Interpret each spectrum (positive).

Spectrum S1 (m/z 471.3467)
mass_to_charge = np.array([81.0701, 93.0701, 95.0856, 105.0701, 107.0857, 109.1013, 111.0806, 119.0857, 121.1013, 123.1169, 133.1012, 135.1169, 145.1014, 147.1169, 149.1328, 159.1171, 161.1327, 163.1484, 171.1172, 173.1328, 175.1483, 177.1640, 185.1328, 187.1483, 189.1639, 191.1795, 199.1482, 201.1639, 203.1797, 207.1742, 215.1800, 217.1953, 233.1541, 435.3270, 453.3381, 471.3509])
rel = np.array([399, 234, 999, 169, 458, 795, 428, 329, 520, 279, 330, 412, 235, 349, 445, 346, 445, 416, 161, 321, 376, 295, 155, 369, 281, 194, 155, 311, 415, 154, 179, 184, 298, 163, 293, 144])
ion = ["C6H9+", "C7H9+", "C7H11+", "C8H9+", "C8H11+", "C8H13+", "C7H11O+", "C9H11+", "C9H13+", "C9H15+", "C10H13+", "C10H15+", "C11H13+", "C11H15+", "C11H17+", "C12H15+", "C12H17+", "C12H19+", "C13H15+", "C13H17+", "C13H19+", "C13H21+", "C14H17+", "C14H19+", "C14H21+", "C14H23+", "C15H19+", "C15H21+", "C15H23+", "C14H23O+", "C16H23+", "C16H25+", "C15H21O2+", "C30H43O2+", "C30H45O3+", "C30H47O4+ precursor"]
Interpretation: Ion formula C30H47O4+; adduct and structure open. Class: Prenol lipids. Confidence 1.00. It comes off at 279 s.

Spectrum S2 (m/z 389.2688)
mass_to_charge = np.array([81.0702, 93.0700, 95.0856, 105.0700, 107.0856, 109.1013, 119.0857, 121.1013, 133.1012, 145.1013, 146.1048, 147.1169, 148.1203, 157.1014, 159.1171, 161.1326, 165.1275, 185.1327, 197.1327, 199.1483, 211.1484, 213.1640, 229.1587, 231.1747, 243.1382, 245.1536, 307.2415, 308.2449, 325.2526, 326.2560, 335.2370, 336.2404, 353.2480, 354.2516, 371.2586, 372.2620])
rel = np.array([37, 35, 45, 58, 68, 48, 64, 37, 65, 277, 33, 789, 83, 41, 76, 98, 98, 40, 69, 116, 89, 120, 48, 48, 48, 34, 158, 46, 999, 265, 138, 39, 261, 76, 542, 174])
ion = ["", "", "C7H11+", "C8H9+", "C8H11+", "C8H13+", "C9H11+", "", "C10H13+", "C11H13+", "", "C11H15+", "", "C12H13+", "C12H15+", "C12H17+", "C11H17O+", "C14H17+", "C15H17+", "C15H19+", "C16H19+", "C16H21+", "C16H21O+", "C16H23O+", "C16H19O2+", "", "C23H31+", "", "C23H33O+", "", "C24H31O+", "", "C24H33O2+", "", "C24H35O3+", ""]
Interpretation: Ion formula C24H37O4+; adduct and structure open. Class: Steroids and steroid derivatives. Confidence 1.00. It comes off at 288 s.

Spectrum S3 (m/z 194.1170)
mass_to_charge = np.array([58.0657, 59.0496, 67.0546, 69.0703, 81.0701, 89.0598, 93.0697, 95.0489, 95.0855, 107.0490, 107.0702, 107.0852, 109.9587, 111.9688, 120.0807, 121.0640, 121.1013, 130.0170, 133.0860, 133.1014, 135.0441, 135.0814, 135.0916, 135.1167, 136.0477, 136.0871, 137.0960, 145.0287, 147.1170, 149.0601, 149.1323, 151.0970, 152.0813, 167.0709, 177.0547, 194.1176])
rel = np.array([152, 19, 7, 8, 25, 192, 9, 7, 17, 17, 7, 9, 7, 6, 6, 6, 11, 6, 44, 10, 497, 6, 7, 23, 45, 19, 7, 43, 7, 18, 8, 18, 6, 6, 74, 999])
ion = ["C3H8N+", "", "", "", "C6H9+", "", "", "", "", "", "", "", "", "", "", "", "", "", "", "", "C8H7O2+", "", "", "C10H15+", "", "", "", "", "", "", "", "", "", "", "", "C11H16NO2+ precursor"]
Interpretation: Ion formula C11H16NO2+; adduct and structure open. Confidence 1.00. It comes off at 287 s.
Candidates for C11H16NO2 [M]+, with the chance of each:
  (4-carboxyphenyl)methyl-trimethylazanium, C[N+](C)(C)Cc1ccc(C(=O)O)cc1 0.15
  something else 0.85

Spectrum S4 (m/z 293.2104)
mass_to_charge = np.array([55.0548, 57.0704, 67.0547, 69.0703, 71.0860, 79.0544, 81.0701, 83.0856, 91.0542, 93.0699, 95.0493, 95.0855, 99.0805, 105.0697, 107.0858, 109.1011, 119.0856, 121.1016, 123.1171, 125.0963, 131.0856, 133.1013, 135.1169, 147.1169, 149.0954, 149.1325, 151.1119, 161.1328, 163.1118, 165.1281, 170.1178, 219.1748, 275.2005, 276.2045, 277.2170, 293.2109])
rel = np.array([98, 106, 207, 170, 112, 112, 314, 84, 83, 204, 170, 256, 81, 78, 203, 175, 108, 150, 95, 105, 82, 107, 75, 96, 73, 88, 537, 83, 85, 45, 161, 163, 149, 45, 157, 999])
ion = ["C4H7+", "C4H9+", "C5H7+", "C5H9+", "C5H11+", "C6H7+", "C6H9+", "C6H11+", "C7H7+", "C7H9+", "C6H7O+", "C7H11+", "C6H11O+", "C8H9+", "C8H11+", "C8H13+", "C9H11+", "C9H13+", "C9H15+", "C8H13O+", "C10H11+", "C10H13+", "C10H15+", "C11H15+", "C10H13O+", "C11H17+", "C10H15O+", "C12H17+", "C11H15O+", "C11H17O+", "", "C15H23O+", "C18H27O2+", "", "", "C18H29O3+ precursor"]
Interpretation: Ion formula C18H29O3+; adduct and structure open. Class: Fatty Acyls. Confidence 1.00. It comes off at 306 s.

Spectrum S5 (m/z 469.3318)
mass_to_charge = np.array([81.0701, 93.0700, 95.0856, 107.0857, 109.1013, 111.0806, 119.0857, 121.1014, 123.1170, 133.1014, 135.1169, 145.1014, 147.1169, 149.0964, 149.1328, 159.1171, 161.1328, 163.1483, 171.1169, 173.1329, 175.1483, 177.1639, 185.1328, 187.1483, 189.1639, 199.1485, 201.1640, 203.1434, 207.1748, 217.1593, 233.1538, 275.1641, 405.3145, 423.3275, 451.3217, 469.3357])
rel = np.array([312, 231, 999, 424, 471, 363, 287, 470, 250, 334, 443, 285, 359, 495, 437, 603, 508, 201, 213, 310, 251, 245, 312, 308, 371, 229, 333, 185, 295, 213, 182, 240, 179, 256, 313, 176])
ion = ["C6H9+", "C7H9+", "C7H11+", "C8H11+", "C8H13+", "C7H11O+", "C9H11+", "C9H13+", "C9H15+", "C10H13+", "C10H15+", "C11H13+", "C11H15+", "C10H13O+", "C11H17+", "C12H15+", "C12H17+", "C12H19+", "C13H15+", "C13H17+", "C13H19+", "C13H21+", "C14H17+", "C14H19+", "C14H21+", "C15H19+", "C15H21+", "C14H19O+", "C14H23O+", "C15H21O+", "C15H21O2+", "C17H23O3+", "C29H41O+", "C29H43O2+", "C30H43O3+", "C30H45O4+ precursor"]
Interpretation: Ion formula C30H45O4+; adduct and structure open. Class: Prenol lipids. Confidence 1.00. It comes off at 281 s.

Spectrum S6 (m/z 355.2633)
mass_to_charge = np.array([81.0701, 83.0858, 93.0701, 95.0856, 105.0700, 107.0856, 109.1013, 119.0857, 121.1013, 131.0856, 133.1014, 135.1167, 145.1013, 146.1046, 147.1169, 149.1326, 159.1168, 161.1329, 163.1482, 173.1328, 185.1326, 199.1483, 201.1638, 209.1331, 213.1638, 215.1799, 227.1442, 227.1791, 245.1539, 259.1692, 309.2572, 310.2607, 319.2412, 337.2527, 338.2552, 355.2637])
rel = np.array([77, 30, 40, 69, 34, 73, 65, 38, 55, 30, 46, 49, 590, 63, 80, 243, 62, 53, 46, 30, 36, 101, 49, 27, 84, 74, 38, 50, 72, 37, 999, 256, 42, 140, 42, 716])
ion = ["C6H9+", "", "", "C7H11+", "", "C8H11+", "C8H13+", "", "C9H13+", "", "C10H13+", "C10H15+", "C11H13+", "", "C11H15+", "C11H17+", "C12H15+", "C12H17+", "C12H19+", "", "", "C15H19+", "C15H21+", "", "C16H21+", "C16H23+", "", "C17H23+", "C16H21O2+", "", "C23H33+", "", "C24H31+", "C24H33O+", "", "C24H35O2+ precursor"]
Interpretation: Ion formula C24H35O2+; adduct and structure open. Class: Steroids and steroid derivatives. Possibly formed in the source. Confidence 1.00. It comes off at 284 s.

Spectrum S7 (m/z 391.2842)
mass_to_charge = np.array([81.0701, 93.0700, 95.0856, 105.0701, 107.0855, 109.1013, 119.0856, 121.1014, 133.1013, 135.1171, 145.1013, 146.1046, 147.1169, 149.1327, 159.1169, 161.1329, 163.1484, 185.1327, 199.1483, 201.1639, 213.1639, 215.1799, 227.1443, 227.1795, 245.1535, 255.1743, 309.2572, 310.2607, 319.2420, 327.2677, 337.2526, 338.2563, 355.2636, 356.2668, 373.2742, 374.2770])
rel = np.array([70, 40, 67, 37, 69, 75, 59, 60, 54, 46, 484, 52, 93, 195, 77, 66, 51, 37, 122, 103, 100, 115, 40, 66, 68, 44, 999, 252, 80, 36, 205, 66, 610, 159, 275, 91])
ion = ["C6H9+", "C7H9+", "C7H11+", "C8H9+", "C8H11+", "C8H13+", "C9H11+", "C9H13+", "C10H13+", "C10H15+", "C11H13+", "", "C11H15+", "C11H17+", "C12H15+", "C12H17+", "C12H19+", "C14H17+", "C15H19+", "C15H21+", "C16H21+", "C16H23+", "", "C17H23+", "C16H21O2+", "", "C23H33+", "", "C24H31+", "C23H35O+", "C24H33O+", "", "C24H35O2+", "", "C24H37O3+", ""]
Interpretation: C24H38O4, seen as [M+H]+. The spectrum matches 12-Ketolithocholic acid, CC(CCC(=O)O)C1CCC2C3CCC4CC(O)CCC4(C)C3CC(=O)C12C (MSI level 2). Class: Lipids and lipid-like molecules / Steroids and steroid derivatives. It comes off at 285 s.

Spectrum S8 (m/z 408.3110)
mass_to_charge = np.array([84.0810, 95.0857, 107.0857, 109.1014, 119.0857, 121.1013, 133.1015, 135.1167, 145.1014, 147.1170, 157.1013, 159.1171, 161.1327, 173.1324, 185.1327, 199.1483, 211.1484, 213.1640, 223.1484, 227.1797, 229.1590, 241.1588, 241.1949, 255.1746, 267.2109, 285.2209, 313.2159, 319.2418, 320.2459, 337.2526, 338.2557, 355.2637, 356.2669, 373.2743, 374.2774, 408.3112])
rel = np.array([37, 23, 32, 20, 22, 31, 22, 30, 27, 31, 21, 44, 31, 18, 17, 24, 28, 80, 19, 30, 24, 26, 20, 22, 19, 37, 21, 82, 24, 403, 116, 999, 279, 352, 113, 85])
ion = ["", "", "", "", "", "", "", "", "", "", "", "C12H15+", "", "", "", "", "", "C16H21+", "", "", "", "", "", "", "", "", "", "C24H31+", "", "C24H33O+", "", "C24H35O2+", "", "C24H37O3+", "", "C24H42NO4+ precursor"]
Interpretation: Ion formula C24H42NO4+; adduct and structure open. Class: Steroids and steroid derivatives. Confidence 1.00. It comes off at 299 s.

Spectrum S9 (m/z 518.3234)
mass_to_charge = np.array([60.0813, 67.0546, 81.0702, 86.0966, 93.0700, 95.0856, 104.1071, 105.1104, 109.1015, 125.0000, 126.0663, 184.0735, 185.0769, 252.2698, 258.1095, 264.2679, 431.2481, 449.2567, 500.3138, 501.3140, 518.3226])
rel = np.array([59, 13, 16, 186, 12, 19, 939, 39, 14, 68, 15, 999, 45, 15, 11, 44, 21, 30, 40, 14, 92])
ion = ["C3H10N+", "", "", "C5H12N+", "", "", "C5H14NO+", "", "", "C2H6O4P+", "", "C5H15NO4P+", "", "", "", "C18H34N+", "", "", "", "", "C26H49NO7P+ precursor"]
Interpretation: Level 3: LPC 18:3 | C26H48NO7P | [M+H]+. It comes off at 296 s.

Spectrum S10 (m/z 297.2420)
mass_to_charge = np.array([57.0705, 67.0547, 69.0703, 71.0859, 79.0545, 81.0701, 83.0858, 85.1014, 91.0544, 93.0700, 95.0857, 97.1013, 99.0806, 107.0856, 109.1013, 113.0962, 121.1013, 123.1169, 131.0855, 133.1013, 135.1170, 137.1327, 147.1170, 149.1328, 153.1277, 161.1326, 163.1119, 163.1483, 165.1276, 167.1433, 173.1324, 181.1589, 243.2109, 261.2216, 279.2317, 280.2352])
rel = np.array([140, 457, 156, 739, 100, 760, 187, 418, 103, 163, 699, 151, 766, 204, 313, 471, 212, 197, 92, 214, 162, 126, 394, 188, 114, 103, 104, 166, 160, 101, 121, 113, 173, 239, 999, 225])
ion = ["C4H9+", "C5H7+", "C5H9+", "C5H11+", "C6H7+", "C6H9+", "C6H11+", "C6H13+", "C7H7+", "C7H9+", "C7H11+", "C7H13+", "C6H11O+", "C8H11+", "C8H13+", "C7H13O+", "C9H13+", "C9H15+", "C10H11+", "C10H13+", "C10H15+", "C10H17+", "C11H15+", "C11H17+", "C10H17O+", "C12H17+", "C11H15O+", "C12H19+", "C11H17O+", "C11H19O+", "", "C12H21O+", "C18H27+", "C18H29O+", "C18H31O2+", ""]
Interpretation: Ion formula C18H33O3+; adduct and structure open. Confidence 1.00. It comes off at 290 s.

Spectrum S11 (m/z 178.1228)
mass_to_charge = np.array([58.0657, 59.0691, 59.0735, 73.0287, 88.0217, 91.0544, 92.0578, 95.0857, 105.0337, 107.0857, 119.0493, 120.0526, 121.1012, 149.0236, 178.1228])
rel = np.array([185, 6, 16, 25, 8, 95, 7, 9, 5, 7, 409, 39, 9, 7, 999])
ion = ["C3H8N+", "", "", "", "", "C7H7+", "", "", "", "", "C8H7O+", "", "", "", "C11H16NO+ precursor"]
Interpretation: Ion formula C11H16NO+; adduct and structure open. Class: Benzene and substituted derivatives. Confidence 1.00. It comes off at 277 s.
Candidates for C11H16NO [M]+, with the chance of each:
  (3-formylphenyl)methyl-trimethylazanium, C[N+](C)(C)Cc1cccc(C=O)c1 0.34
  (2-formylphenyl)methyl-trimethylazanium, C[N+](C)(C)Cc1ccccc1C=O 0.27
  trimethyl(phenacyl)azanium, C[N+](C)(C)CC(=O)c1ccccc1 0.16
  (4-formylphenyl)methyl-trimethylazanium, C[N+](C)(C)Cc1ccc(C=O)cc1 0.04
  something else 0.19

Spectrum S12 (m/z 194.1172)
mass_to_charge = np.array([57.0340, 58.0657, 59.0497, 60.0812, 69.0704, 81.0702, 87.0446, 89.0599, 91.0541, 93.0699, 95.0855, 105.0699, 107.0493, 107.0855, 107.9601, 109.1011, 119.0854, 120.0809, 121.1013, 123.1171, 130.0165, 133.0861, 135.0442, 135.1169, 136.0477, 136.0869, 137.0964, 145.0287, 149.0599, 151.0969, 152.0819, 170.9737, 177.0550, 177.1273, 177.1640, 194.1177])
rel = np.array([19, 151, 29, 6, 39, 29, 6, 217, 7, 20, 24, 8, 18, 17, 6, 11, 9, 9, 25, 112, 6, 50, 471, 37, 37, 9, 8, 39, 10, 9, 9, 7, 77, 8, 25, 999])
ion = ["C3H5O+", "C3H8N+", "C3H7O+", "", "C5H9+", "C6H9+", "", "", "", "C7H9+", "C7H11+", "", "", "", "", "", "", "", "C9H13+", "C9H15+", "", "", "C8H7O2+", "C10H15+", "", "", "", "", "", "", "", "", "", "", "", "C11H16NO2+ precursor"]
Interpretation: Ion formula C11H16NO2+; adduct and structure open. Confidence 1.00. It comes off at 273 s.
Candidates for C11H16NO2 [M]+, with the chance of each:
  (4-carboxyphenyl)methyl-trimethylazanium, C[N+](C)(C)Cc1ccc(C(=O)O)cc1 0.15
  something else 0.85

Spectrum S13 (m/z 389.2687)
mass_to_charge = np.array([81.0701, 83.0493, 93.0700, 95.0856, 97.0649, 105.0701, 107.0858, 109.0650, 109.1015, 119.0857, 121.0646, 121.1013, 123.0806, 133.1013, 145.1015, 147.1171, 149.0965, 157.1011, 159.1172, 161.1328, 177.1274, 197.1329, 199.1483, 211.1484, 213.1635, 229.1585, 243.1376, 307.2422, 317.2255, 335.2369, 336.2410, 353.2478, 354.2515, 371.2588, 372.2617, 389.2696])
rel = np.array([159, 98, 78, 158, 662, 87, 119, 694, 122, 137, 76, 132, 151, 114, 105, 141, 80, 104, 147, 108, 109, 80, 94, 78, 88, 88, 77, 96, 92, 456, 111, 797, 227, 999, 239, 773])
ion = ["C6H9+", "C5H7O+", "C7H9+", "C7H11+", "C6H9O+", "C8H9+", "C8H11+", "C7H9O+", "C8H13+", "C9H11+", "C8H9O+", "C9H13+", "C8H11O+", "C10H13+", "C11H13+", "C11H15+", "C10H13O+", "C12H13+", "C12H15+", "C12H17+", "C12H17O+", "C15H17+", "C15H19+", "C16H19+", "C16H21+", "C16H21O+", "C16H19O2+", "C23H31+", "C24H29+", "C24H31O+", "", "C24H33O2+", "", "C24H35O3+", "", "C24H37O4+ precursor"]
Interpretation: Ion formula C24H37O4+; adduct and structure open. Class: Steroids and steroid derivatives. Confidence 1.00. It comes off at 275 s.

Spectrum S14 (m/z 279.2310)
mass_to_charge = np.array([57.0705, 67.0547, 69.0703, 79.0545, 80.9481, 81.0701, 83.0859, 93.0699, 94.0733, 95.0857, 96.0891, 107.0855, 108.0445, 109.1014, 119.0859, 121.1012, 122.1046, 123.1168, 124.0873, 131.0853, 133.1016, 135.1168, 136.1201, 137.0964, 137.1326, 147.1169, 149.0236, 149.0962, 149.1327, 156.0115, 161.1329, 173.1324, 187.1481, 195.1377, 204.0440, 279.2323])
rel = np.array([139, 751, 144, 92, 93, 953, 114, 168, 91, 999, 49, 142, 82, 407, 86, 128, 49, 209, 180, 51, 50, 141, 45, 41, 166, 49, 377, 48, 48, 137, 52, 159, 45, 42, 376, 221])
ion = ["C4H9+", "C5H7+", "C5H9+", "C6H7+", "", "C6H9+", "C6H11+", "C7H9+", "", "C7H11+", "", "C8H11+", "", "C8H13+", "C9H11+", "C9H13+", "", "C9H15+", "", "C10H11+", "C10H13+", "C10H15+", "", "C9H13O+", "C10H17+", "C11H15+", "", "C10H13O+", "C11H17+", "", "C12H17+", "", "", "C12H19O2+", "", "C18H31O2+ precursor"]
Interpretation: Ion formula C18H31O2+; adduct and structure open. Class: Fatty Acyls. Confidence 1.00. It comes off at 275 s.

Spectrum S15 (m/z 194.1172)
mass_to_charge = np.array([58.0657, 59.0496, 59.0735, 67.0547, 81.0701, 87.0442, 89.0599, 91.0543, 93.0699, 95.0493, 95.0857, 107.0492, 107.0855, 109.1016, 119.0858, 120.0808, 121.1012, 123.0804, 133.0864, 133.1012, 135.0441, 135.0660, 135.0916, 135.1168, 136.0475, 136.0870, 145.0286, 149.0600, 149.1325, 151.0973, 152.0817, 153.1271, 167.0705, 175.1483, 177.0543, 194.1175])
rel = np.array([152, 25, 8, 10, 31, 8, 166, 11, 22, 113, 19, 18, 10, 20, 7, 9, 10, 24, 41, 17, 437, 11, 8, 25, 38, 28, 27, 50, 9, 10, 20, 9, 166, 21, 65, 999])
ion = ["C3H8N+", "C3H7O+", "", "", "C6H9+", "", "", "", "C7H9+", "C6H7O+", "C7H11+", "C7H7O+", "", "C8H13+", "", "", "", "C8H11O+", "", "", "C8H7O2+", "", "", "C10H15+", "", "", "", "C9H9O2+", "", "", "", "", "", "", "", "C11H16NO2+ precursor"]
Interpretation: Ion formula C11H16NO2+; adduct and structure open. Confidence 1.00. It comes off at 303 s.
Candidates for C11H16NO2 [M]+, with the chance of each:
  (4-carboxyphenyl)methyl-trimethylazanium, C[N+](C)(C)Cc1ccc(C(=O)O)cc1 0.15
  something else 0.85

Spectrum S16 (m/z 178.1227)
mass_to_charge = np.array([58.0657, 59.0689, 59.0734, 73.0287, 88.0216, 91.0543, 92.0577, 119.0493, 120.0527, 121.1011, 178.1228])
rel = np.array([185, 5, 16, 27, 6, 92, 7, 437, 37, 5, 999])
ion = ["C3H8N+", "", "", "", "", "C7H7+", "", "C8H7O+", "", "", "C11H16NO+ precursor"]
Interpretation: Ion formula C11H16NO+; adduct and structure open. Class: Benzene and substituted derivatives. Confidence 1.00. It comes off at 287 s.
Candidates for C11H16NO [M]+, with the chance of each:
  (3-formylphenyl)methyl-trimethylazanium, C[N+](C)(C)Cc1cccc(C=O)c1 0.34
  (2-formylphenyl)methyl-trimethylazanium, C[N+](C)(C)Cc1ccccc1C=O 0.27
  trimethyl(phenacyl)azanium, C[N+](C)(C)CC(=O)c1ccccc1 0.16
  (4-formylphenyl)methyl-trimethylazanium, C[N+](C)(C)Cc1ccc(C=O)cc1 0.04
  something else 0.19

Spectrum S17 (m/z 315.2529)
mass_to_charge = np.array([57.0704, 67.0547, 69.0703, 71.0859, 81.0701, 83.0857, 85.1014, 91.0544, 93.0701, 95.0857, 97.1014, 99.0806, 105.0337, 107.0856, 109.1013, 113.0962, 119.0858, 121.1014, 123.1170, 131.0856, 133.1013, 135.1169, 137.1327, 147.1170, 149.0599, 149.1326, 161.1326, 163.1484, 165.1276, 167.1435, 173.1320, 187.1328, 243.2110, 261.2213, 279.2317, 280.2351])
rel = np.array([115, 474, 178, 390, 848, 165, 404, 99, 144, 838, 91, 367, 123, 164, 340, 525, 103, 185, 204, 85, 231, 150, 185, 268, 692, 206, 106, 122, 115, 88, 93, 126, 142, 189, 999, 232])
ion = ["C4H9+", "C5H7+", "C5H9+", "C5H11+", "C6H9+", "C6H11+", "C6H13+", "C7H7+", "C7H9+", "C7H11+", "C7H13+", "C6H11O+", "C7H5O+", "C8H11+", "C8H13+", "C7H13O+", "C9H11+", "C9H13+", "C9H15+", "C10H11+", "C10H13+", "C10H15+", "C10H17+", "C11H15+", "", "C11H17+", "C12H17+", "C12H19+", "C11H17O+", "C11H19O+", "C13H17+", "C10H19O3+", "C18H27+", "C18H29O+", "C18H31O2+", ""]
Interpretation: C18H35O4+; most likely C18H34O4 as [M+H]+. No structure assigned. Class: Fatty Acyls. Confidence 0.94. It comes off at 291 s.

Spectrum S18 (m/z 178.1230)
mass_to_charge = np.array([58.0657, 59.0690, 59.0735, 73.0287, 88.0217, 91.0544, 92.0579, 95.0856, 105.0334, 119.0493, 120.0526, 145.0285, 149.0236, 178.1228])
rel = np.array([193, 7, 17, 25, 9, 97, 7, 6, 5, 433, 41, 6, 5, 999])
ion = ["C3H8N+", "", "", "", "", "C7H7+", "", "", "", "C8H7O+", "", "", "", "C11H16NO+ precursor"]
Interpretation: Ion formula C11H16NO+; adduct and structure open. Class: Benzene and substituted derivatives. Confidence 1.00. It comes off at 301 s.
Candidates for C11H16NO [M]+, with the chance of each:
  (3-formylphenyl)methyl-trimethylazanium, C[N+](C)(C)Cc1cccc(C=O)c1 0.34
  (2-formylphenyl)methyl-trimethylazanium, C[N+](C)(C)Cc1ccccc1C=O 0.27
  trimethyl(phenacyl)azanium, C[N+](C)(C)CC(=O)c1ccccc1 0.16
  (4-formylphenyl)methyl-trimethylazanium, C[N+](C)(C)Cc1ccc(C=O)cc1 0.04
  something else 0.19

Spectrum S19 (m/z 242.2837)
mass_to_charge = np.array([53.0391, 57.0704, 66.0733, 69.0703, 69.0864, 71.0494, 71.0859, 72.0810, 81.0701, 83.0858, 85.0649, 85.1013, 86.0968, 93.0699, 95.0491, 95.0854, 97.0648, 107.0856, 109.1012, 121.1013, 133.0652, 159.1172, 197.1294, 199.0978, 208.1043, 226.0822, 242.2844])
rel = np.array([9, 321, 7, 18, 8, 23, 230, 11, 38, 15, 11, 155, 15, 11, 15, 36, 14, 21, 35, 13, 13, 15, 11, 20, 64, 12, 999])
ion = ["", "C4H9+", "", "C5H9+", "", "", "C5H11+", "", "", "C6H11+", "", "C6H13+", "C5H12N+", "", "", "", "", "", "", "", "", "", "", "", "", "", "C16H36N+ precursor"]
Interpretation: Ion formula C16H36N+; adduct and structure open. Class: Organonitrogen compounds. Confidence 1.00. It comes off at 293 s.

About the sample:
Source: Mus musculus
Acquired on: Q Exactive
Preparation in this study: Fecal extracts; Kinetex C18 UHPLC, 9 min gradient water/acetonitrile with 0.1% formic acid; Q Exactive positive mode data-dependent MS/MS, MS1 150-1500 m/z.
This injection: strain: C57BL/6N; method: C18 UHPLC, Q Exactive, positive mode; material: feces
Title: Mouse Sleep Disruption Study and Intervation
